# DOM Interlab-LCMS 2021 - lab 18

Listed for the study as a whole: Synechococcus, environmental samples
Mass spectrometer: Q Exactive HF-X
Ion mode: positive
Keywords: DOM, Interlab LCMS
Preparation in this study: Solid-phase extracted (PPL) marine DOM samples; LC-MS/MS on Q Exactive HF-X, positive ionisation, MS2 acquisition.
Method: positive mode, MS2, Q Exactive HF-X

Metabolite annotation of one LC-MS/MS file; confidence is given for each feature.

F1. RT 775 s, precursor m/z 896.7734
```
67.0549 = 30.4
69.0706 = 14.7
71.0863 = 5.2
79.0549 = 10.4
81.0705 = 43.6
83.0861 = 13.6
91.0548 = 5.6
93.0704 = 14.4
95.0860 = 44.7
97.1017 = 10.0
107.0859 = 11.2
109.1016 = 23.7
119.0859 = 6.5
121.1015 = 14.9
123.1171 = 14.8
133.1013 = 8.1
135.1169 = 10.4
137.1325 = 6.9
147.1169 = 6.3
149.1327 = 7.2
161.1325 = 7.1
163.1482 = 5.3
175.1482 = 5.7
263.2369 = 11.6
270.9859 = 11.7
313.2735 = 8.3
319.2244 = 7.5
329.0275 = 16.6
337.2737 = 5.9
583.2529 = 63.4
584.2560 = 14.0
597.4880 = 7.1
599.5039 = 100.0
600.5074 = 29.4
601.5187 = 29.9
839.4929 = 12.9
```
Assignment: triacylglycerol; TG 54:6; C57H98O6; [M+NH4]+.
Annotated peaks: 67.0549 C5H7+; 69.0706 C5H9+; 71.0863 C5H11+; 79.0549 C6H7+; 81.0705 C6H9+; 83.0861 C6H11+; 91.0548 C7H7+; 93.0704 C7H9+; 95.0860 C7H11+; 97.1017 C7H13+; 107.0859 C8H11+; 109.1016 C8H13+; 119.0859 C9H11+; 121.1015 C9H13+; 123.1171 C9H15+; 133.1013 C10H13+; 135.1169 C10H15+; 137.1325 C10H17+; 147.1169 C11H15+; 149.1327 C11H17+; 161.1325 C12H17+; 163.1482 C12H19+; 175.1482 C13H19+; 263.2369 C18H31O+; 313.2735 C19H37O3+; 337.2737 C21H37O3+; 597.4880 C39H65O4+; 599.5039 C39H67O4+; 601.5187 C39H69O4+

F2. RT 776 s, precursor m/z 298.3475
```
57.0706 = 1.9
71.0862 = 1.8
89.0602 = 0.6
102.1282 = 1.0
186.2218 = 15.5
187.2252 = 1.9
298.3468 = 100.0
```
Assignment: Composition C20H44N+; not identified further. Class: Organonitrogen compounds. Confidence 0.97.
Annotated peaks: 57.0706 C4H9+; 71.0862 C5H11+; 102.1282 C6H16N+; 186.2218 C12H28N+; 298.3468 C20H44N+ precursor

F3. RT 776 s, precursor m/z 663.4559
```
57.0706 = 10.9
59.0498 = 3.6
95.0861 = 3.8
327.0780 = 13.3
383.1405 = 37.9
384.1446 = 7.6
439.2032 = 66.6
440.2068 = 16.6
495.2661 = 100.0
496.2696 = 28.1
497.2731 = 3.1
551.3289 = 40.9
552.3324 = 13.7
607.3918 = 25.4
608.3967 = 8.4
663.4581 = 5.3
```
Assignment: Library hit: Tris(2,4-di-tert-butylphenyl)phosphate; C42H63O4P; [M+H]+; CC(C)(C)c1ccc(OP(=O)(Oc2ccc(C(C)(C)C)cc2C(C)(C)C)Oc2ccc(C(C)(C)C)cc2C(C)(C)C)c(C(C)(C)C)c1.
Annotated peaks: 327.0780 C18H16O4P+; 383.1405 C22H24O4P+; 439.2032 C26H32O4P+; 495.2661 C30H40O4P+; 551.3289 C34H48O4P+; 607.3918 C38H56O4P+ loss of C4H8; 663.4581 C42H64O4P+ precursor

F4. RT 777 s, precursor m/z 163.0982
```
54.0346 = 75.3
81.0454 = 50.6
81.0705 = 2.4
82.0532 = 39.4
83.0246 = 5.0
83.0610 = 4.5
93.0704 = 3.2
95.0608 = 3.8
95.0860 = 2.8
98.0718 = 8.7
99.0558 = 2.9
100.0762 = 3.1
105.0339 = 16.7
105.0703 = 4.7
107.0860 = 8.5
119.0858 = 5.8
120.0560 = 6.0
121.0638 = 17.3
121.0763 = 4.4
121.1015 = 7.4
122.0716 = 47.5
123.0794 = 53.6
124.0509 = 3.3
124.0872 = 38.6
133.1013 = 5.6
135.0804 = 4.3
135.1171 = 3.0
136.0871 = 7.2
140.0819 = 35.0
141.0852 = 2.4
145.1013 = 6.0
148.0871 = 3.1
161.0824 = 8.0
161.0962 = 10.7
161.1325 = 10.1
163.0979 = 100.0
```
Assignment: Composition C8H11N4+; not identified further. Confidence 1.00.
Annotated peaks: 54.0346 C3H4N+; 81.0454 C4H5N2+ loss of C4H6N2; 83.0610 C4H7N2+ loss of C4H4N2; 95.0608 C5H7N2+ loss of C3H4N2; 98.0718 C4H8N3+ loss of C4H3N; 120.0560 C6H6N3+ loss of C2H5N; 121.0638 C6H7N3+•; 121.0763 C7H9N2+ loss of CH2N2; 122.0716 C6H8N3+ loss of C2H3N; 123.0794 C6H9N3+•; 124.0872 C6H10N3+ loss of C2HN; 136.0871 C7H10N3+ loss of HCN; 163.0979 C8H11N4+ precursor

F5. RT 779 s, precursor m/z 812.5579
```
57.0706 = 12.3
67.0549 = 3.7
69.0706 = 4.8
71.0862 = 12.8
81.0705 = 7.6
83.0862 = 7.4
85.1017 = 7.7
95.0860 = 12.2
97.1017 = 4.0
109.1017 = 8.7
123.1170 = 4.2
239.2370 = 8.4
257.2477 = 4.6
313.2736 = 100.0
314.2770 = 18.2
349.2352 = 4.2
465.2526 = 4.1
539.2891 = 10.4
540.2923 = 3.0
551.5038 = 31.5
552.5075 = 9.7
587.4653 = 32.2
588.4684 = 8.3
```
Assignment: Fragments are those of a sulfoquinovosyldiacylglycerol. Mass fits SQDG 16:0_16:0, C41H78O12S, as [M+NH4]+.
Annotated peaks: 57.0706 C4H9+; 69.0706 C5H9+; 71.0862 C5H11+; 81.0705 C6H9+; 83.0862 C6H11+; 85.1017 C6H13+; 95.0860 C7H11+; 109.1017 C8H13+; 123.1170 C9H15+; 239.2370 C16H31O+; 257.2477 C16H33O2+; 313.2736 C19H37O3+; 465.2526 C22H41O8S+; 539.2891 C25H47O10S+; 551.5038 C35H67O4+

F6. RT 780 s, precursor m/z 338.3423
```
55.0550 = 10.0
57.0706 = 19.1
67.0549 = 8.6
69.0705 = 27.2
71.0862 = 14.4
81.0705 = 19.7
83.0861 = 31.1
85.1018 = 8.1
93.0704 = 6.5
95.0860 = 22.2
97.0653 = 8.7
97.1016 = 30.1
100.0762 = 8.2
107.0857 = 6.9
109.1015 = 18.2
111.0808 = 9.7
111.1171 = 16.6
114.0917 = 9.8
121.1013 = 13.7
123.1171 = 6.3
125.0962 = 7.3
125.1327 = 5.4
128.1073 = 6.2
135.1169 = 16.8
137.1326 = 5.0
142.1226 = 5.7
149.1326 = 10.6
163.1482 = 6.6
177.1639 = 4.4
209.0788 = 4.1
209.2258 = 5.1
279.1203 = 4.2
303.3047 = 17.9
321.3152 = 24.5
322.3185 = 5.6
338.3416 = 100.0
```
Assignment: Composition C22H44NO+; not identified further. Class: Fatty Acyls. Confidence 1.00.
Annotated peaks: 55.0550 C4H7+; 57.0706 C4H9+; 67.0549 C5H7+; 69.0705 C5H9+; 71.0862 C5H11+; 81.0705 C6H9+; 83.0861 C6H11+; 85.1018 C6H13+; 93.0704 C7H9+; 95.0860 C7H11+; 97.0653 C6H9O+; 97.1016 C7H13+; 100.0762 C5H10NO+; 107.0857 C8H11+; 109.1015 C8H13+; 111.0808 C7H11O+; 111.1171 C8H15+; 114.0917 C6H12NO+; 121.1013 C9H13+; 123.1171 C9H15+; 125.0962 C8H13O+; 125.1327 C9H17+; 128.1073 C7H14NO+; 135.1169 C10H15+; 137.1326 C10H17+; 142.1226 C8H16NO+; 149.1326 C11H17+; 163.1482 C12H19+; 177.1639 C13H21+; 303.3047 C22H39+ loss of H2O + NH3; 321.3152 C22H41O+ loss of NH3; 338.3416 C22H44NO+ precursor

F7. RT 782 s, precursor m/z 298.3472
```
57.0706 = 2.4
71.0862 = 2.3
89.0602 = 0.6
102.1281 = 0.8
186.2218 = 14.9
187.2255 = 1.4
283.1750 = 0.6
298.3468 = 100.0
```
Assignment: Composition C20H44N+; not identified further. Class: Organonitrogen compounds. Confidence 1.00.
Annotated peaks: 57.0706 C4H9+; 71.0862 C5H11+; 102.1281 C6H16N+; 186.2218 C12H28N+; 298.3468 C20H44N+ precursor

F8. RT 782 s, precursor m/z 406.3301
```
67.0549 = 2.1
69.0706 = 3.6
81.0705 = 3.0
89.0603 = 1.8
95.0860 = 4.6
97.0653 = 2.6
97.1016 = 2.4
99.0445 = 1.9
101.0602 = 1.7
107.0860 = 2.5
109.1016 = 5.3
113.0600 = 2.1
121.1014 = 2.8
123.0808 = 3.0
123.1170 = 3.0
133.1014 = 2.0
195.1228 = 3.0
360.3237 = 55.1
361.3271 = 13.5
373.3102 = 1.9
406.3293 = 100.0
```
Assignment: Composition C23H45NNaO3+; not identified further. Another ion of the same compound would help confirm this. Confidence 0.93.
Annotated peaks: 69.0706 C5H9+; 81.0705 C6H9+; 95.0860 C7H11+; 97.0653 C6H9O+; 97.1016 C7H13+; 107.0860 C8H11+; 109.1016 C8H13+; 121.1014 C9H13+; 123.0808 C8H11O+; 123.1170 C9H15+; 360.3237 C22H43NNaO+ loss of CH2O2; 406.3293 C23H45NNaO3+ precursor

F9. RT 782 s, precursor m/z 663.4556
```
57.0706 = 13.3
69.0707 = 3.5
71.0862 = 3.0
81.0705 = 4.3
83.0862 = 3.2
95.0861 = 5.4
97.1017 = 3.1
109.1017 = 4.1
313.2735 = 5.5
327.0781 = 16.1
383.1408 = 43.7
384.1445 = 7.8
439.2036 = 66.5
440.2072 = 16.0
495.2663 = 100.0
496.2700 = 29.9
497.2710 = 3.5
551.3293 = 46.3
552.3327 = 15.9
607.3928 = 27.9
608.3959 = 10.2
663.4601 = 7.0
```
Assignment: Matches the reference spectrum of Tris(2,4-di-tert-butylphenyl)phosphate. Formula C42H63O4P, ion [M+H]+, structure c1(C(C)(C)C)cc(C(C)(C)C)ccc1OP(=O)(Oc1ccc(C(C)(C)C)cc1C(C)(C)C)Oc1ccc(C(C)(C)C)cc1C(C)(C)C.
Annotated peaks: 327.0781 C18H16O4P+; 383.1408 C22H24O4P+; 439.2036 C26H32O4P+; 495.2663 C30H40O4P+; 551.3293 C34H48O4P+; 607.3928 C38H56O4P+ loss of C4H8; 663.4601 C42H64O4P+ precursor

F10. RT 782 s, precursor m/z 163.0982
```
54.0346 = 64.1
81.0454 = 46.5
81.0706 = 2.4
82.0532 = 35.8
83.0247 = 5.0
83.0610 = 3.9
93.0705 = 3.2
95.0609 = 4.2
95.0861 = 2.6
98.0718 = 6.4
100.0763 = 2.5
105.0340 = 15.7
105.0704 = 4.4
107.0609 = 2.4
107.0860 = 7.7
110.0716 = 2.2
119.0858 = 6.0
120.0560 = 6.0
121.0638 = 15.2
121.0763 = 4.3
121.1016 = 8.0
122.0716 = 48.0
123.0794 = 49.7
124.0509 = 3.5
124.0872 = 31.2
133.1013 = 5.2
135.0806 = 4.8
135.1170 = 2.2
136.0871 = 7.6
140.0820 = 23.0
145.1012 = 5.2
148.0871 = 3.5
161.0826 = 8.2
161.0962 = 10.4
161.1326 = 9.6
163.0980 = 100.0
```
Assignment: Composition C8H11N4+; not identified further. Confidence 1.00.
Annotated peaks: 54.0346 C3H4N+; 81.0454 C4H5N2+ loss of C4H6N2; 83.0610 C4H7N2+ loss of C4H4N2; 95.0609 C5H7N2+ loss of C3H4N2; 98.0718 C4H8N3+ loss of C4H3N; 120.0560 C6H6N3+ loss of C2H5N; 121.0638 C6H7N3+•; 121.0763 C7H9N2+ loss of CH2N2; 122.0716 C6H8N3+ loss of C2H3N; 123.0794 C6H9N3+•; 124.0872 C6H10N3+ loss of C2HN; 136.0871 C7H10N3+ loss of HCN; 163.0980 C8H11N4+ precursor

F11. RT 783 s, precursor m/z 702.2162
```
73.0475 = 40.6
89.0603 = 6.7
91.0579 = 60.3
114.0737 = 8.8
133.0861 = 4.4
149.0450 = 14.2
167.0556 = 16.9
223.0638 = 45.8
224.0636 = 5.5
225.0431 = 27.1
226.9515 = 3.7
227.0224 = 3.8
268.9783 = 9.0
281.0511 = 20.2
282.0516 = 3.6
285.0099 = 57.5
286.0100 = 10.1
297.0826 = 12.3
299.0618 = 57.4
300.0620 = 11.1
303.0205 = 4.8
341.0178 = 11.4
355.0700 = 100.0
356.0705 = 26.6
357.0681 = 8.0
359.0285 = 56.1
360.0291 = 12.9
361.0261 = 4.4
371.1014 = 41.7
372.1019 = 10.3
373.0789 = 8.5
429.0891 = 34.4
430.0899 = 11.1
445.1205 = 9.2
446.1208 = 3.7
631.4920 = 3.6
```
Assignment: Unassigned.

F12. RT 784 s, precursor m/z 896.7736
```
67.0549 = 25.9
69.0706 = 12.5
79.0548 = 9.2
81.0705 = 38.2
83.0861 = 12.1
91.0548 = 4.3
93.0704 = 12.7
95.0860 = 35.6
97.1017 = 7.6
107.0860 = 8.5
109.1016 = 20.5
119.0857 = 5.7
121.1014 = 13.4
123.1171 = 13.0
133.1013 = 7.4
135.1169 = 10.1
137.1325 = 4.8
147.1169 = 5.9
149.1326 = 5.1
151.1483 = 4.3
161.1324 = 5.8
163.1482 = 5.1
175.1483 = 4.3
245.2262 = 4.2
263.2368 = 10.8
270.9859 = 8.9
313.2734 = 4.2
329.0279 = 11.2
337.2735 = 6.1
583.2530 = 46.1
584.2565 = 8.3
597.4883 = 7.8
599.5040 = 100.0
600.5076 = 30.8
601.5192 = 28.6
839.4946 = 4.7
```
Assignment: Lipid: TG 54:6 (C57H98O6, [M+NH4]+).
Annotated peaks: 67.0549 C5H7+; 69.0706 C5H9+; 79.0548 C6H7+; 81.0705 C6H9+; 83.0861 C6H11+; 91.0548 C7H7+; 93.0704 C7H9+; 95.0860 C7H11+; 97.1017 C7H13+; 107.0860 C8H11+; 109.1016 C8H13+; 119.0857 C9H11+; 121.1014 C9H13+; 123.1171 C9H15+; 133.1013 C10H13+; 135.1169 C10H15+; 137.1325 C10H17+; 147.1169 C11H15+; 149.1326 C11H17+; 151.1483 C11H19+; 161.1324 C12H17+; 163.1482 C12H19+; 175.1483 C13H19+; 245.2262 C18H29+; 263.2368 C18H31O+; 313.2734 C19H37O3+; 337.2735 C21H37O3+; 597.4883 C39H65O4+; 599.5040 C39H67O4+; 601.5192 C39H69O4+

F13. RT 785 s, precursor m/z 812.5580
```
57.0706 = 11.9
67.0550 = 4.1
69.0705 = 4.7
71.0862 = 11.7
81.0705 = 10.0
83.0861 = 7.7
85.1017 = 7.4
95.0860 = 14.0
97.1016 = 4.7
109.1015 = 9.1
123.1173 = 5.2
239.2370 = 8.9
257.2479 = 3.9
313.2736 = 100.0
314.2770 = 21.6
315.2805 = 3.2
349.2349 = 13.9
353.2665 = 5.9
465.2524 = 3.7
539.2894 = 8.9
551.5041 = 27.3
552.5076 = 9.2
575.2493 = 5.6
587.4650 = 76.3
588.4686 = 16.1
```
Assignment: Head-group and chain ions give sulfoquinovosyldiacylglycerol: SQDG 16:0_16:0, C41H78O12S, [M+NH4]+.
Annotated peaks: 57.0706 C4H9+; 67.0550 C5H7+; 69.0705 C5H9+; 71.0862 C5H11+; 81.0705 C6H9+; 83.0861 C6H11+; 85.1017 C6H13+; 95.0860 C7H11+; 97.1016 C7H13+; 109.1015 C8H13+; 123.1173 C9H15+; 239.2370 C16H31O+; 313.2736 C19H37O3+; 539.2894 C25H47O10S+; 551.5041 C35H67O4+

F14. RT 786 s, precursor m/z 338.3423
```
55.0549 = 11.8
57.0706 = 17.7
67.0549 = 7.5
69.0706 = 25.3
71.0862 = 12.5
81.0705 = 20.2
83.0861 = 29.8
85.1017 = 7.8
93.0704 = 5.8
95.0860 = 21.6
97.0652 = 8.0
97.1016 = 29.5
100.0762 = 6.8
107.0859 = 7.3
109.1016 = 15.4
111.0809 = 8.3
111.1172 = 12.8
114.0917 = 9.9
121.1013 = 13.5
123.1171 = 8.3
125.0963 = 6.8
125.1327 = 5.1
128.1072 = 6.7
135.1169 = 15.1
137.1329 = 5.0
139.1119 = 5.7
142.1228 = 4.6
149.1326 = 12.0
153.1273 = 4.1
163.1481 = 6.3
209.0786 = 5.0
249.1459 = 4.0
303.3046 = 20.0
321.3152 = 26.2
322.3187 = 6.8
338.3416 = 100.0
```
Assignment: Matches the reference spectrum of FA 22:1 amide: C22H43NO, ion [M+H]+. (fatty acid amide).
Annotated peaks: 55.0549 C4H7+; 57.0706 C4H9+; 67.0549 C5H7+; 69.0706 C5H9+; 71.0862 C5H11+; 81.0705 C6H9+; 83.0861 C6H11+; 85.1017 C6H13+; 93.0704 C7H9+; 95.0860 C7H11+; 97.0652 C6H9O+; 97.1016 C7H13+; 100.0762 C5H10NO+; 107.0859 C8H11+; 109.1016 C8H13+; 111.0809 C7H11O+; 111.1172 C8H15+; 114.0917 C6H12NO+; 121.1013 C9H13+; 123.1171 C9H15+; 125.0963 C8H13O+; 125.1327 C9H17+; 128.1072 C7H14NO+; 135.1169 C10H15+; 137.1329 C10H17+; 139.1119 C9H15O+; 142.1228 C8H16NO+; 149.1326 C11H17+; 163.1481 C12H19+; 303.3046 C22H39+ loss of H2O + NH3; 321.3152 C22H41O+ loss of NH3; 338.3416 C22H44NO+ precursor

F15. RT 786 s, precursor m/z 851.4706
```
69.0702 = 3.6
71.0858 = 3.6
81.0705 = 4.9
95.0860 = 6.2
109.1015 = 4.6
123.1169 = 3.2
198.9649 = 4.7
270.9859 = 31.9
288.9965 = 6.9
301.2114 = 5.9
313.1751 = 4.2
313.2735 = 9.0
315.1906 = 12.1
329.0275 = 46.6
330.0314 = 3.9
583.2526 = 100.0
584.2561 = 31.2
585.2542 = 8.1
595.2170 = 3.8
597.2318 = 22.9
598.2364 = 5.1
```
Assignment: Unknown.

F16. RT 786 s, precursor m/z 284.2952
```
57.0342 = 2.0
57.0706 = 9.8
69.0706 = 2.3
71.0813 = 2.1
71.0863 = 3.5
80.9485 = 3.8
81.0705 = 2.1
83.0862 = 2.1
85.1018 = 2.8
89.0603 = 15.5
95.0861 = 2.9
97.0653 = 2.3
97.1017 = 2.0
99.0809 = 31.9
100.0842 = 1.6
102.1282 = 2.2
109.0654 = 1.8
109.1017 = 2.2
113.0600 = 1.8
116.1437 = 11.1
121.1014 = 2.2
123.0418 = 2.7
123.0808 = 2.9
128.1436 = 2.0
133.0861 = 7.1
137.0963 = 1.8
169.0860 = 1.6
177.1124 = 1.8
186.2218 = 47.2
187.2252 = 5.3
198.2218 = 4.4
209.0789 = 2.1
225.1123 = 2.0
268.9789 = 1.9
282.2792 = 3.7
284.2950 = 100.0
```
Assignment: Likely formula C18H37NO ([M+H]+, ion C18H38NO+). Confidence 0.91.
Annotated peaks: 57.0342 C3H5O+; 57.0706 C4H9+; 69.0706 C5H9+; 71.0863 C5H11+; 81.0705 C6H9+; 83.0862 C6H11+; 85.1018 C6H13+; 95.0861 C7H11+; 97.0653 C6H9O+; 97.1017 C7H13+; 99.0809 C6H11O+; 102.1282 C6H16N+; 109.1017 C8H13+; 116.1437 C7H18N+; 121.1014 C9H13+; 128.1436 C8H18N+; 186.2218 C12H28N+ loss of C6H10O; 198.2218 C13H28N+ loss of C5H10O; 284.2950 C18H38NO+ precursor

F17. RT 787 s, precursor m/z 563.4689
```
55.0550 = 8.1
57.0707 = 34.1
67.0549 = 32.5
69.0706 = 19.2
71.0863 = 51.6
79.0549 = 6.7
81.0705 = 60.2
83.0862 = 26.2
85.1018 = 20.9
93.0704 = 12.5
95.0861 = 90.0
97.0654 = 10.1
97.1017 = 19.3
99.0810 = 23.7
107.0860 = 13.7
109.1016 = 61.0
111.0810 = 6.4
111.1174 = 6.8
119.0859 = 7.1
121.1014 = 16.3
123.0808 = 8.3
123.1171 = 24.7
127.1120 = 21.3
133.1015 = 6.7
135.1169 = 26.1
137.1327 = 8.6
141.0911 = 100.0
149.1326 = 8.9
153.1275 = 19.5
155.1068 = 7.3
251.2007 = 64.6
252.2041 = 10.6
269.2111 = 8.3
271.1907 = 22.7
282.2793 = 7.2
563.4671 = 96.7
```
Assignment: Composition C35H63O5+; not identified further. Confidence 0.91.
Annotated peaks: 55.0550 C4H7+; 57.0707 C4H9+; 67.0549 C5H7+; 69.0706 C5H9+; 71.0863 C5H11+; 79.0549 C6H7+; 81.0705 C6H9+; 83.0862 C6H11+; 85.1018 C6H13+; 93.0704 C7H9+; 95.0861 C7H11+; 97.0654 C6H9O+; 97.1017 C7H13+; 99.0810 C6H11O+; 107.0860 C8H11+; 109.1016 C8H13+; 111.0810 C7H11O+; 111.1174 C8H15+; 119.0859 C9H11+; 121.1014 C9H13+; 123.0808 C8H11O+; 123.1171 C9H15+; 127.1120 C8H15O+; 133.1015 C10H13+; 135.1169 C10H15+; 137.1327 C10H17+; 141.0911 C8H13O2+; 149.1326 C11H17+; 153.1275 C10H17O+; 155.1068 C9H15O2+; 251.2007 C16H27O2+; 269.2111 C16H29O3+; 271.1907 C15H27O4+; 563.4671 C35H63O5+ precursor

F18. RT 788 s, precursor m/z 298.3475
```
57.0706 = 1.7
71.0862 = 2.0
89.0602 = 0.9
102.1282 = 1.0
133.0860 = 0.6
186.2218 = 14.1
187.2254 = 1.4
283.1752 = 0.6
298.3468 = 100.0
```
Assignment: Composition C20H44N+; not identified further. Class: Organonitrogen compounds. Confidence 0.97.
Annotated peaks: 57.0706 C4H9+; 71.0862 C5H11+; 102.1282 C6H16N+; 186.2218 C12H28N+; 298.3468 C20H44N+ precursor
